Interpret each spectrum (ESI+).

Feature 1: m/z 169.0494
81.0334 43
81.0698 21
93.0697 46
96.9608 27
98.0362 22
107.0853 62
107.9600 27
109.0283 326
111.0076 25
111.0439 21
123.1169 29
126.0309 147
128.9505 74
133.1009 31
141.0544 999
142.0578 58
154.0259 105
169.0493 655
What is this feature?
Likely formula C8H8O4 ([M+H]+, ion C8H9O4+). Observed at 308 s.
Peak formulas, by exact mass: 81.0334 = C5H5O+ (loss of C3H4O3) | 109.0283 = C6H5O2+ (loss of C2H4O2) | 126.0309 = C6H6O3+• | 141.0544 = C7H9O3+ (loss of CO) | 154.0259 = C7H6O4+• | 169.0493 = C8H9O4+ (precursor)
Possible structures for C8H8O4 [M+H]+ (probability): 2,6-Dimethoxyquinone, COC1=CC(=O)C=C(OC)C1=O (30%) | 2,5-Dimethoxy-1,4-benzoquinone, COC1=CC(=O)C(OC)=CC1=O (17%) | 4,5-dimethoxycyclohexa-3,5-diene-1,2-dione, COC1=CC(=O)C(=O)C=C1OC (9%) | 3,5-dimethoxycyclohexa-3,5-diene-1,2-dione, COC1=CC(=O)C(=O)C(OC)=C1 (5%) | none of these (39%)

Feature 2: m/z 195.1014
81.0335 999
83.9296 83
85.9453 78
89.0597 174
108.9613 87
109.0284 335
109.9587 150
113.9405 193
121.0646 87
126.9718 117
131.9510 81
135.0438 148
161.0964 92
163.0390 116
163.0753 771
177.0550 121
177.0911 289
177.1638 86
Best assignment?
Likely formula C11H14O3 ([M+H]+, ion C11H15O3+). Observed at 309 s.
Peak formulas, by exact mass: 81.0335 = C5H5O+ | 109.0284 = C6H5O2+ (loss of C5H10O) | 121.0646 = C8H9O+ (loss of C3H6O2) | 135.0438 = C8H7O2+ (loss of C3H8O) | 163.0753 = C10H11O2+ (loss of CH4O) | 177.0911 = C11H13O2+ (loss of H2O)

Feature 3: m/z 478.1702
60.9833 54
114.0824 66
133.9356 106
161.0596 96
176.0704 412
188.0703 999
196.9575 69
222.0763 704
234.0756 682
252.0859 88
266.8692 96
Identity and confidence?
Level 4: C23H28NO10+. Observed at 310 s.
Peak formulas, by exact mass: 161.0596 = C10H9O2+ | 176.0704 = C10H10NO2+ | 188.0703 = C11H10NO2+ | 222.0763 = C11H12NO4+ | 234.0756 = C12H12NO4+ | 252.0859 = C12H14NO5+

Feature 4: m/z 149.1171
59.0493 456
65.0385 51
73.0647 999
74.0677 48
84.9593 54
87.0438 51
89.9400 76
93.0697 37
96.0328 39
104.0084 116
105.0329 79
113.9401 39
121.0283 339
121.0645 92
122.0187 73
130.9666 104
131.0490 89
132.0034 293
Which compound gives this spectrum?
Likely formula C7H16O3 ([M+H]+, ion C7H17O3+). Likely class: Organooxygen compounds. Observed at 311 s.
Peak formulas, by exact mass: 59.0493 = C3H7O+ (loss of C4H10O2) | 65.0385 = C5H5+ (loss of C2H12O3) | 73.0647 = C4H9O+ (loss of C3H8O2) | 87.0438 = C4H7O2+ (loss of C3H10O)

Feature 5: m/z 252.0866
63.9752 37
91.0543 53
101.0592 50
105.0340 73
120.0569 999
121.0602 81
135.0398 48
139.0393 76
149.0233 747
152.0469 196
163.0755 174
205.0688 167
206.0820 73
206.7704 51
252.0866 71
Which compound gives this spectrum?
Ion formula probably C12H14NO5+. Observed at 312 s.
Peak formulas, by exact mass: 91.0543 = C7H7+ | 101.0592 = C5H9O2+ | 105.0340 = C7H5O+ | 120.0569 = C8H8O+• | 139.0393 = C7H7O3+ | 149.0233 = C8H5O3+ | 152.0469 = C8H8O3+• | 163.0755 = C10H11O2+ (loss of C2H3NO3) | 252.0866 = C12H14NO5+ (precursor)

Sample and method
The study covers: Aspergillaceae sp., Meruliaceae sp.
MS platform: Q Exactive Plus
Preparation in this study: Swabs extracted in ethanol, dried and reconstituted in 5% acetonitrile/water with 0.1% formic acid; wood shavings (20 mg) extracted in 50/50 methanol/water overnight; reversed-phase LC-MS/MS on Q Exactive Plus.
Material: unwetted wood shavings
Extract: 50/50 methanol/water
Dataset: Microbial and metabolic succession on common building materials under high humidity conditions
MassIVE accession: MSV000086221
